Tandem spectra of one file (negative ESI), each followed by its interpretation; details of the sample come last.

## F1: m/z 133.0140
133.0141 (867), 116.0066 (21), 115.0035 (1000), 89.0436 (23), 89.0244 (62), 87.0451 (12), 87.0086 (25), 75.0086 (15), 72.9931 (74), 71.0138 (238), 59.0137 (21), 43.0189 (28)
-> C4H6O5, seen as [M-H]-. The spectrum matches Malic acid, O=C(O)CC(O)C(=O)O (MSI level 2). Eluted at 46 s. CE 30.
Annotated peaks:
- 133.0141: C4H5O5- (precursor)
- 115.0035: C4H3O4-
- 89.0244: C3H5O3-
- 87.0086: C3H3O3-
- 72.9931: C2HO3-
- 71.0138: C3H3O2-
- 59.0137: C2H3O2- acetate or sugar cross-ring ion
- 43.0189: C2H3O-

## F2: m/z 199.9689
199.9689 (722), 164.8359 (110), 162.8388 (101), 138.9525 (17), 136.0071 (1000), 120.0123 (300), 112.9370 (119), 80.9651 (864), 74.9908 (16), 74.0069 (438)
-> [M-H]- of Cysteine-S-sulfate (C3H7NO5S2); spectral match. NC(CSS(=O)(=O)O)C(=O)O Stereochemistry is not determined. Eluted at 46 s. CE 30.
Annotated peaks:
- 199.9689: C3H6NO5S2- (precursor)
- 136.0071: C3H6NO3S-
- 120.0123: C3H6NO2S-
- 112.9370: HO3S2-
- 80.9651: HO3S-
- 74.0069: C2H4NS-

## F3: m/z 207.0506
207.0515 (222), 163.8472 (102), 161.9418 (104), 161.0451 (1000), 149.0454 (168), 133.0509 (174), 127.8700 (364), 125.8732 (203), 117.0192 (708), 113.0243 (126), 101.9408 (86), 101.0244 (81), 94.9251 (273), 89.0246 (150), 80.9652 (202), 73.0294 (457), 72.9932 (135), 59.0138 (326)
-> Composition C7H11O7-; not identified further. Confidence 1.00. Eluted at 47 s. CE 30.
Annotated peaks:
- 207.0515: C7H11O7- (precursor)
- 161.0451: C6H9O5-
- 149.0454: C5H9O5-
- 133.0509: C5H9O4-
- 117.0192: C4H5O4-
- 113.0243: C5H5O3-
- 101.0244: C4H5O3-
- 89.0246: C3H5O3-
- 73.0294: C3H5O2-
- 72.9932: C2HO3-
- 59.0138: C2H3O2-

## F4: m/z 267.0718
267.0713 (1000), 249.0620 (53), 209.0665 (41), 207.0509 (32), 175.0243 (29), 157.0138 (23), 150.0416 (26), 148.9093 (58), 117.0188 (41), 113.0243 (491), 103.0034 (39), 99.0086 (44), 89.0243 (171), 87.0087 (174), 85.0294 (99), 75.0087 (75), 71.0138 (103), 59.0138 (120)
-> Likely formula C9H16O9 ([M-H]-, ion C9H15O9-). Confidence 0.98. Eluted at 47 s. CE 30.
Structure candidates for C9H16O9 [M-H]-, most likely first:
- O=C(O)C1OC(OCC(O)CO)C(O)C(O)C1O (in silico), p=0.06
- O=C(O)C1OC(C(O)C(O)CO)C(O)C(O)C1O, p=0.05
- O=C(O)C1OC(OC(CO)CO)C(O)C(O)C1O (in silico), p=0.04
- none of these, p=0.85
Annotated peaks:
- 267.0713: C9H15O9- (precursor)
- 249.0620: C9H13O8-
- 209.0665: C7H13O7-
- 207.0509: C7H11O7-
- 175.0243: C6H7O6-
- 157.0138: C6H5O5-
- 117.0188: C4H5O4-
- 113.0243: C5H5O3-
- 103.0034: C3H3O4-
- 99.0086: C4H3O3-
- 89.0243: C3H5O3-
- 87.0087: C3H3O3-
- 85.0294: C4H5O2-
- 75.0087: C2H3O3-
- 71.0138: C3H3O2-
- 59.0138: C2H3O2-

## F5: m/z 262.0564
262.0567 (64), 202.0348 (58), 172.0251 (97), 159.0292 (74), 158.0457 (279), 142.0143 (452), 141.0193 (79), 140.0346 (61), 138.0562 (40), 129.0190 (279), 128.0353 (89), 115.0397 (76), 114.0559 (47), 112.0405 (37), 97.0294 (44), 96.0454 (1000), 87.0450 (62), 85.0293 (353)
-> Likely formula C9H13NO8 ([M-H]-, ion C9H12NO8-). Confidence 0.96. Eluted at 48 s. CE 30.
Structure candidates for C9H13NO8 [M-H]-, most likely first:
- Ascorbalamic acid, O=C(O)C1CC(O)(C2(O)OCC(O)C2O)C(=O)N1, p=0.27
- O=C1NC(=O)C(C2OC(CO)C(O)C(O)C2O)O1, p=0.05
- none of these, p=0.68
Annotated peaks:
- 262.0567: C9H12NO8- (precursor)
- 202.0348: C7H8NO6-
- 172.0251: C6H6NO5-
- 159.0292: C6H7O5-
- 158.0457: C6H8NO4-
- 142.0143: C5H4NO4-
- 141.0193: C6H5O4-
- 140.0346: C6H6NO3-
- 129.0190: C5H5O4-
- 128.0353: C5H6NO3-
- 115.0397: C5H7O3-
- 114.0559: C5H8NO2-
- 97.0294: C5H5O2-
- 96.0454: C5H6NO-
- 87.0450: C4H7O2-
- 85.0293: C4H5O2-

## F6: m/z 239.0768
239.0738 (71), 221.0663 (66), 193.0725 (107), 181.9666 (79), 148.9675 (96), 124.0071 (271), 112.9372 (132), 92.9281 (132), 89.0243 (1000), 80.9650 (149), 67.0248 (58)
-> Composition C8H15O8-; not identified further. Confidence 0.98. Eluted at 50 s. CE 30.
Annotated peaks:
- 221.0663: C8H13O7-
- 89.0243: C3H5O3-

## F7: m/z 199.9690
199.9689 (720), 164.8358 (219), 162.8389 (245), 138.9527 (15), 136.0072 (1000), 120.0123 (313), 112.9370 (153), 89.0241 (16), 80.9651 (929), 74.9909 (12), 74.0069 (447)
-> [M-H]-, C3H7NO5S2, NC(CSS(=O)(=O)O)C(=O)O, Cysteine-S-sulfate [level 2]. Eluted at 51 s. CE 30.
Annotated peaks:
- 199.9689: C3H6NO5S2- (precursor)
- 136.0072: C3H6NO3S-
- 120.0123: C3H6NO2S-
- 112.9370: HO3S2-
- 80.9651: HO3S-
- 74.0069: C2H4NS-

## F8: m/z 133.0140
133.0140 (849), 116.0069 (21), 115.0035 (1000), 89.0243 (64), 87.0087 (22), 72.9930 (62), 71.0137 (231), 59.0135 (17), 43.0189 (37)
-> Level 2: Malic acid | C4H6O5 | [M-H]- | C(C(=O)O)C(O)C(=O)O. Eluted at 51 s. CE 30.
Annotated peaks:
- 133.0140: C4H5O5- (precursor)
- 115.0035: C4H3O4-
- 89.0243: C3H5O3-
- 87.0087: C3H3O3-
- 72.9930: C2HO3-
- 71.0137: C3H3O2-
- 59.0135: C2H3O2- acetate or sugar cross-ring ion
- 43.0189: C2H3O-

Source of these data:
Source: Mus musculus
Instrument: Thermo Orbitrap Exploris 120
Study design: Young mice were gavaged with sodium fluoride at low or high dose or with saline for 8 weeks to test how fluoride affects the intestinal barrier and gut microbiota. Ileal contents were profiled by untargeted metabolomics to link metabolite changes to barrier and cytoskeleton effects.
Time: 8 weeks
Dose: 24 mg/kg
Treatment: sodium fluoride (gavage)
Extract: 80% methanol-water
Strain: C57BL/6J
Material: ileal contents
Study: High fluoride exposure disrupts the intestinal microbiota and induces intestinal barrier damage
